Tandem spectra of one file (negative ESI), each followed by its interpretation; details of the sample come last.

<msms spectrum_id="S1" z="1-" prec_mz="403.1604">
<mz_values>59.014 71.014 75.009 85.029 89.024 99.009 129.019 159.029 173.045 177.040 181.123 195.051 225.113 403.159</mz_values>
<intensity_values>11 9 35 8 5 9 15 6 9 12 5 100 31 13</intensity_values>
<label>"C2H3O2-" "C3H3O2-" "C2H3O3-" "C4H5O2-" "C3H5O3-" "C4H3O3-" "C5H5O4-" "C6H7O5-" "C7H9O5-" "C6H9O6-" "C11H17O2-" "C6H11O7-" "C12H17O4-" "precursor"</label>
</msms>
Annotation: Likely formula C18H28O10 ([M-H]-, ion C18H27O10-). Energy setting: 27.5.

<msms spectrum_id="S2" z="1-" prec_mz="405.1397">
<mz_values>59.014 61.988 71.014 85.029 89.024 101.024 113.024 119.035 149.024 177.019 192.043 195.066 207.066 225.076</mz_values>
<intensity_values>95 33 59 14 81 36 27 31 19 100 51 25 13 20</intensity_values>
<label>"C2H3O2-" "" "C3H3O2-" "C4H5O2-" "C3H5O3-" "C4H5O3-" "C5H5O3-" "C4H7O4-" "C8H5O3-" "C9H5O4-" "C10H8O4-•" "C10H11O4-" "C11H11O4-" ""</label>
</msms>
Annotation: Ion formula C17H25O11-; adduct and structure open. Energy setting: 27.5.

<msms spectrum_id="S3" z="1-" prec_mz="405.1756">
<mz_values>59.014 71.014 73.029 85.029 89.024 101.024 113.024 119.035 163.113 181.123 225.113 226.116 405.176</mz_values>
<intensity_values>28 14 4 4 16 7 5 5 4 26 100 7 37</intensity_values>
<label>"C2H3O2-" "C3H3O2-" "C3H5O2-" "C4H5O2-" "C3H5O3-" "C4H5O3-" "C5H5O3-" "C4H7O4-" "" "C11H17O2-" "C12H17O4-" "" "precursor"</label>
</msms>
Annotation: Likely formula C18H30O10 ([M-H]-, ion C18H29O10-). Likely class: Fatty Acyls. Energy setting: 27.5.

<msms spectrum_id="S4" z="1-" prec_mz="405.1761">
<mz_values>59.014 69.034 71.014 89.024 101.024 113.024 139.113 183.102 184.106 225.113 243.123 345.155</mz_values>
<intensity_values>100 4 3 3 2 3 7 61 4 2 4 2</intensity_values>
<label>"C2H3O2-" "" "" "" "" "" "C9H15O-" "C10H15O3-" "" "" "" ""</label>
</msms>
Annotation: Ion formula C18H29O10-; adduct and structure open. Energy setting: 27.5.

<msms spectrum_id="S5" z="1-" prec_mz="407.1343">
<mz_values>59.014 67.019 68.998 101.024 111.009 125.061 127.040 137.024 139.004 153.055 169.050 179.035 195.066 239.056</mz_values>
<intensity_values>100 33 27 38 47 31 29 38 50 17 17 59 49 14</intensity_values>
<label>"C2H3O2-" "C4H3O-" "C3HO2-" "C4H5O3-" "C5H3O3-" "C7H9O2-" "C6H7O3-" "C7H5O3-" "" "C8H9O3-" "C8H9O4-" "C9H7O4-" "C10H11O4-" ""</label>
</msms>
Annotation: Likely formula C20H24O9 ([M-H]-, ion C20H23O9-). Energy setting: 27.5.

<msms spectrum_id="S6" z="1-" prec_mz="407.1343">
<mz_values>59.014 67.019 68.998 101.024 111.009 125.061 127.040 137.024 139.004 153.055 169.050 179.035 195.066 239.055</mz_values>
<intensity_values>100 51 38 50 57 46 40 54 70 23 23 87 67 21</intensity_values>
<label>"C2H3O2-" "C4H3O-" "C3HO2-" "C4H5O3-" "C5H3O3-" "C7H9O2-" "C6H7O3-" "C7H5O3-" "" "C8H9O3-" "C8H9O4-" "C9H7O4-" "C10H11O4-" ""</label>
</msms>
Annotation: Likely formula C20H24O9 ([M-H]-, ion C20H23O9-). Energy setting: 27.5.

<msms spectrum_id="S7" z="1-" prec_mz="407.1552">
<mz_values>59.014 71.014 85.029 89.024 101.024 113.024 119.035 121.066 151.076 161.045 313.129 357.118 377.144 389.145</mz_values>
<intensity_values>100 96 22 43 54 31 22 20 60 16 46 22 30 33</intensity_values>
<label>"C2H3O2-" "C3H3O2-" "C4H5O2-" "C3H5O3-" "C4H5O3-" "C5H5O3-" "C4H7O4-" "" "" "C6H9O5-" "" "" "" "C17H25O10- loss of H2O"</label>
</msms>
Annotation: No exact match. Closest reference: a known compound, CC1=C(COC2OC(CO)C(O)C(O)C2O)C(C(CO)C(=O)O)CC1 ([M-H]- 361.1504), shifted by +46.0055 (+CH2O2). So [M-H]- of C17H28O11. The formula is firmer than the structure. Energy setting: 27.5.

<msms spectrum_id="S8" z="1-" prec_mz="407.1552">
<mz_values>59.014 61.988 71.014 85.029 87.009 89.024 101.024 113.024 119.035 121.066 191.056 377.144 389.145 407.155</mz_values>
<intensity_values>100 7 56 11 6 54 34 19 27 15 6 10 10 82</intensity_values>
<label>"C2H3O2-" "" "C3H3O2-" "C4H5O2-" "C3H3O3-" "C3H5O3-" "C4H5O3-" "C5H5O3-" "C4H7O4-" "" "" "" "" "precursor"</label>
</msms>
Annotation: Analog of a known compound (CC1=C(COC2OC(CO)C(O)C(O)C2O)C(C(CO)C(=O)O)CC1); mass difference +46.0055, +CH2O2. Ion C17H27O11-, neutral C17H28O11. The formula is firmer than the structure. Energy setting: 27.5.

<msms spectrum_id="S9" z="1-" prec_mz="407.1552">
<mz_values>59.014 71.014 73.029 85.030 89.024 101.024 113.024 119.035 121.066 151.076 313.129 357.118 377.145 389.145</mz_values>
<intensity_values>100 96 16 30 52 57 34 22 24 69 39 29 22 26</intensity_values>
<label>"C2H3O2-" "C3H3O2-" "C3H5O2-" "C4H5O2-" "C3H5O3-" "C4H5O3-" "C5H5O3-" "C4H7O4-" "C8H9O-" "C9H11O2-" "" "" "" ""</label>
</msms>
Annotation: Likely formula C17H28O11 ([M-H]-, ion C17H27O11-). Energy setting: 27.5.

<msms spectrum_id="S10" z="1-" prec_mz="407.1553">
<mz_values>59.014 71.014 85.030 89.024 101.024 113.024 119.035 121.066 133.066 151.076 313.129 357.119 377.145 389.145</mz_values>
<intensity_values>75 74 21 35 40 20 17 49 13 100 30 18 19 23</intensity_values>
<label>"C2H3O2-" "C3H3O2-" "C4H5O2-" "C3H5O3-" "C4H5O3-" "C5H5O3-" "C4H7O4-" "C8H9O-" "C9H9O-" "C9H11O2-" "C15H21O7- loss of C2H6O4" "" "C16H25O10- loss of CH2O" ""</label>
</msms>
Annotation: Likely formula C17H28O11 ([M-H]-, ion C17H27O11-). Energy setting: 27.5.

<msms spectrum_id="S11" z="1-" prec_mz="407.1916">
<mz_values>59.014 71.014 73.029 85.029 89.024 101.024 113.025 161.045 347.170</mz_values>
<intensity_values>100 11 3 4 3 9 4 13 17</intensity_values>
<label>"C2H3O2-" "C3H3O2-" "" "" "" "C4H5O3-" "" "C6H9O5-" ""</label>
</msms>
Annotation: Ion formula C18H31O10-; adduct and structure open. Energy setting: 27.5.

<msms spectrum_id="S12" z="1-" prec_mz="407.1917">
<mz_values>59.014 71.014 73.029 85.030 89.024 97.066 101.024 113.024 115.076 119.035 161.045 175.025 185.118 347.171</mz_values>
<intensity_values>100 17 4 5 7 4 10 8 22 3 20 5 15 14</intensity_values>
<label>"C2H3O2-" "C3H3O2-" "C3H5O2-" "C4H5O2-" "C3H5O3-" "" "C4H5O3-" "C5H5O3-" "" "" "C6H9O5-" "C6H7O6-" "" ""</label>
</msms>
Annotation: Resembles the [M+CH3COO]- spectrum of 2-(hydroxymethyl)-6-[[(1R,4S)-2,2,4-trimethyl-3-oxabicyclo[2.2.2]octan-5-yl]oxy]oxane-3,4,5-triol (CC1(C)OC2(C)CCC1CC2OC1OC(CO)C(O)C(O)C1O, m/z 391.1974); the precursor differs by +O. Formula C16H28O8, [M+CH3COO]-. Most simply an extra oxygen (hydroxylated or oxidized form), position undetermined. Treat the relationship as a lead only. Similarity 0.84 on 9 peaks. Energy setting: 27.5.

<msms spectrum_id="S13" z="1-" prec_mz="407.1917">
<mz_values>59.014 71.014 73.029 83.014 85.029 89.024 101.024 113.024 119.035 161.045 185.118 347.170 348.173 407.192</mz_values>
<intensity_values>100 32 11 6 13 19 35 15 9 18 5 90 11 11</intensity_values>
<label>"C2H3O2-" "C3H3O2-" "C3H5O2-" "C4H3O2-" "C4H5O2-" "C3H5O3-" "C4H5O3-" "C5H5O3-" "C4H7O4-" "C6H9O5-" "C10H17O3-" "" "" "precursor"</label>
</msms>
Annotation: Ion formula C18H31O10-; adduct and structure open. Energy setting: 27.5.

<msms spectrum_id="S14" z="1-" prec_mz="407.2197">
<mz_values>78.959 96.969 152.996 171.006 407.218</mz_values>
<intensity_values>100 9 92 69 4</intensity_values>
<label>"O3P-" "H2O4P-" "C3H6O5P-" "C3H8O6P-" "precursor"</label>
</msms>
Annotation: Lipid LPA 16:1 (C19H37O7P, [M-H]-); chains and positions are not fixed. Energy setting: 27.5.

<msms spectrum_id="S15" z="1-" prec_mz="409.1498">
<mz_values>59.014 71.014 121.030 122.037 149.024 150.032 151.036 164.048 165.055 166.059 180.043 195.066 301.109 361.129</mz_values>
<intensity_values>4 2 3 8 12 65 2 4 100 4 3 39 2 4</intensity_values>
<label>"" "" "" "" "C8H5O3-" "C8H6O3-•" "" "" "C9H9O3-" "" "" "C10H11O4-" "" ""</label>
</msms>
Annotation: Likely formula C20H26O9 ([M-H]-, ion C20H25O9-). Energy setting: 27.5.
Structure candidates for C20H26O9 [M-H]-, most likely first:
  COc1cc(C(O)C(CO)Oc2ccc(C(O)C(O)CO)cc2OC)ccc1O 0.49
  not listed 0.51

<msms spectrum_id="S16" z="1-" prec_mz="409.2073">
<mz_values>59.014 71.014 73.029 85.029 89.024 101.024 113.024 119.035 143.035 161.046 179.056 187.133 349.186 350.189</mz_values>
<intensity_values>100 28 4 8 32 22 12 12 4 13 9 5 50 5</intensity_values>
<label>"C2H3O2-" "C3H3O2-" "" "C4H5O2-" "C3H5O3-" "C4H5O3-" "C5H5O3-" "C4H7O4-" "" "C6H9O5-" "C6H11O6-" "" "" ""</label>
</msms>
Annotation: Ion formula C18H33O10-; adduct and structure open. Energy setting: 27.5.

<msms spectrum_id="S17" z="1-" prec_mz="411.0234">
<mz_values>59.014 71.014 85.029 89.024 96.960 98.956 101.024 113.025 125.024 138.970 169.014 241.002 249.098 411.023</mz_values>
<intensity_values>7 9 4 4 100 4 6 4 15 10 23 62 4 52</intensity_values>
<label>"C2H3O2-" "C3H3O2-" "C4H5O2-" "" "HO4S-" "" "C4H5O3-" "C5H5O3-" "C6H5O3-" "C2H3O5S-" "C7H5O5-" "C6H9O8S-" "" "precursor"</label>
</msms>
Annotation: Ion formula C13H15O13S-; adduct and structure open. Energy setting: 27.5.

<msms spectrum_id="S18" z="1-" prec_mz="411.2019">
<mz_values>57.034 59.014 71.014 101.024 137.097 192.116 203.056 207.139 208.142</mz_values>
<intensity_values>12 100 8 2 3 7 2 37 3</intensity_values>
<label>"C3H5O-" "C2H3O2-" "C3H3O2-" "" "" "" "" "" ""</label>
</msms>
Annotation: Likely formula C21H32O8 ([M-H]-, ion C21H31O8-). Energy setting: 27.5.
Structure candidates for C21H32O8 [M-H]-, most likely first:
  CC(=O)OCC1OC(OC(C)C=CC2C(C)=CC(=O)CC2(C)C)C(O)C(O)C1O 0.33
  not listed 0.67

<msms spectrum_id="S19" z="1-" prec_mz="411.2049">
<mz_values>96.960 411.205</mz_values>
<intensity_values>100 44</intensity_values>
<label>"HO4S-" "precursor"</label>
</msms>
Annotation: Ion formula C18H35O8S-; adduct and structure open. Energy setting: 27.5.

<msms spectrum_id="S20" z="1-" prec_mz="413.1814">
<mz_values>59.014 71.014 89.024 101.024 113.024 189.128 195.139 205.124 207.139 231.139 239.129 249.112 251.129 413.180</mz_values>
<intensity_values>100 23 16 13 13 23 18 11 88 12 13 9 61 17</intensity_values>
<label>"C2H3O2-" "C3H3O2-" "C3H5O3-" "C4H5O3-" "C5H5O3-" "C13H17O-" "C12H19O2-" "C13H17O2-" "C13H19O2-" "C15H19O2-" "C13H19O4-" "" "C14H19O4-" "precursor"</label>
</msms>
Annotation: Likely formula C20H30O9 ([M-H]-, ion C20H29O9-). Energy setting: 27.5.

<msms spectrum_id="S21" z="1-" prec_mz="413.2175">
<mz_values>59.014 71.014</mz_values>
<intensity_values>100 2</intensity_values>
<label>"C2H3O2-" ""</label>
</msms>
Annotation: Likely formula C21H34O8 ([M-H]-, ion C21H33O8-). Energy setting: 27.5.
Structure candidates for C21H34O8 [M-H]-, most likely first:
  CC(=O)OC1C(OC(C)CCC2C(C)=CC(=O)CC2(C)C)OC(CO)C(O)C1O (in silico) 0.10
  not listed 0.90

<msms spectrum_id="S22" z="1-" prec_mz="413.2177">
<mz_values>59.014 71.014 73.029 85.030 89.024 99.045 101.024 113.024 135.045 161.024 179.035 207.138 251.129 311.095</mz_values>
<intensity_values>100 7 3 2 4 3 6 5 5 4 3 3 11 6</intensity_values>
<label>"C2H3O2-" "C3H3O2-" "" "" "" "" "C4H5O3-" "C5H5O3-" "C8H7O2-" "" "" "" "C14H19O4-" ""</label>
</msms>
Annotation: Likely formula C21H34O8 ([M-H]-, ion C21H33O8-). Energy setting: 27.5.
Structure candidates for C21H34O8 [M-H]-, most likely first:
  CC(=O)OC1C(OC(C)CCC2C(C)=CC(=O)CC2(C)C)OC(CO)C(O)C1O (in silico) 0.10
  not listed 0.90

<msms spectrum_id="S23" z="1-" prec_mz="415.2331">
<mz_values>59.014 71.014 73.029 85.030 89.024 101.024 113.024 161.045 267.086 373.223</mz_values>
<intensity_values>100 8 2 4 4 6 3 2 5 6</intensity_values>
<label>"C2H3O2-" "C3H3O2-" "" "C4H5O2-" "" "C4H5O3-" "" "" "" ""</label>
</msms>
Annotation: Likely formula C21H36O8 ([M-H]-, ion C21H35O8-). Energy setting: 27.5.

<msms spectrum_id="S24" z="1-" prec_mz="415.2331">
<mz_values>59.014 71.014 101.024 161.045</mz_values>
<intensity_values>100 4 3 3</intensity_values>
<label>"C2H3O2-" "" "" ""</label>
</msms>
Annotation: Likely formula C21H36O8 ([M-H]-, ion C21H35O8-). Energy setting: 27.5.

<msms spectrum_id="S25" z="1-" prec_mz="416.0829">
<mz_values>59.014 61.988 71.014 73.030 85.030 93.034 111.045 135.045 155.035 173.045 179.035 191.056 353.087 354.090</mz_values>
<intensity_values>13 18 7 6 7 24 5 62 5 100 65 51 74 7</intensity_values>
<label>"C2H3O2-" "" "C3H3O2-" "C3H5O2-" "C4H5O2-" "C6H5O-" "C6H7O2-" "C8H7O2-" "C7H7O4-" "C7H9O5-" "C9H7O4-" "C7H11O6-" "" ""</label>
</msms>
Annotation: Ion formula C16H18NO12-; adduct and structure open. Energy setting: 27.5.

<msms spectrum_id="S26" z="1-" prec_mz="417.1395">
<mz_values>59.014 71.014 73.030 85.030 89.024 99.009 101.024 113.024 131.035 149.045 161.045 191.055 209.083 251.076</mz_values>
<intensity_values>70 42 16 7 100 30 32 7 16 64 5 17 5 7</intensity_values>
<label>"C2H3O2-" "C3H3O2-" "C3H5O2-" "C4H5O2-" "C3H5O3-" "C4H3O3-" "C4H5O3-" "C5H5O3-" "C5H7O4-" "C5H9O5-" "C6H9O5-" "" "C11H13O4-" ""</label>
</msms>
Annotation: Likely formula C18H26O11 ([M-H]-, ion C18H25O11-). Energy setting: 27.5.
Structure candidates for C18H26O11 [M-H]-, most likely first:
  OCC1(O)COC(OCC2OC(OCc3ccc(O)cc3)C(O)C(O)C2O)C1O 0.49
  OCC1(O)COC(OCC2OC(OCc3ccccc3O)C(O)C(O)C2O)C1O (in silico) 0.03
  not listed 0.48

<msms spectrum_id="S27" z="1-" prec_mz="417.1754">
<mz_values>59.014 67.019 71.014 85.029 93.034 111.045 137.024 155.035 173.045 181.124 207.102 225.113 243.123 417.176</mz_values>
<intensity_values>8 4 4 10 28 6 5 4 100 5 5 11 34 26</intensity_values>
<label>"C2H3O2-" "" "" "C4H5O2-" "C6H5O-" "C6H7O2-" "C7H5O3-" "C7H7O4-" "C7H9O5-" "C11H17O2-" "C12H15O3-" "C12H17O4-" "C12H19O5-" "precursor"</label>
</msms>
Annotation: Ion formula C19H29O10-; adduct and structure open. Energy setting: 27.5.

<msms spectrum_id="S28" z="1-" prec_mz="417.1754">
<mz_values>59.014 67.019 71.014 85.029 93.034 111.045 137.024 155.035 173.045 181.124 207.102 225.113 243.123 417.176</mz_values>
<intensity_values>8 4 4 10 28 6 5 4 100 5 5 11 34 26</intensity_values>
<label>"C2H3O2-" "" "" "C4H5O2-" "C6H5O-" "C6H7O2-" "C7H5O3-" "C7H7O4-" "C7H9O5-" "C11H17O2-" "C12H15O3-" "C12H17O4-" "C12H19O5-" "precursor"</label>
</msms>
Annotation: Ion formula C19H29O10-; adduct and structure open. Energy setting: 27.5.

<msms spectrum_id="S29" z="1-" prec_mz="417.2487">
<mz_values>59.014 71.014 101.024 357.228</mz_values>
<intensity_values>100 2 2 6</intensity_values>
<label>"C2H3O2-" "" "" ""</label>
</msms>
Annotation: Likely formula C21H38O8 ([M-H]-, ion C21H37O8-). Energy setting: 27.5.

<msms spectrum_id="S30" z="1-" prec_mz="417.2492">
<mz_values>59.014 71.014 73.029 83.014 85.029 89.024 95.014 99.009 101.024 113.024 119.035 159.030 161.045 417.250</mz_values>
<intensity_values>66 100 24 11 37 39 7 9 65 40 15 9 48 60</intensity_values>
<label>"C2H3O2-" "C3H3O2-" "C3H5O2-" "C4H3O2-" "C4H5O2-" "C3H5O3-" "C5H3O2-" "C4H3O3-" "C4H5O3-" "C5H5O3-" "C4H7O4-" "C6H7O5-" "C6H9O5-" "precursor"</label>
</msms>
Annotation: Ion formula C21H37O8-; adduct and structure open. Likely class: Prenol lipids. Energy setting: 27.5.

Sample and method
Organism listed for the study: Osmanthus fragrans
MS platform: Q Exactive
Study: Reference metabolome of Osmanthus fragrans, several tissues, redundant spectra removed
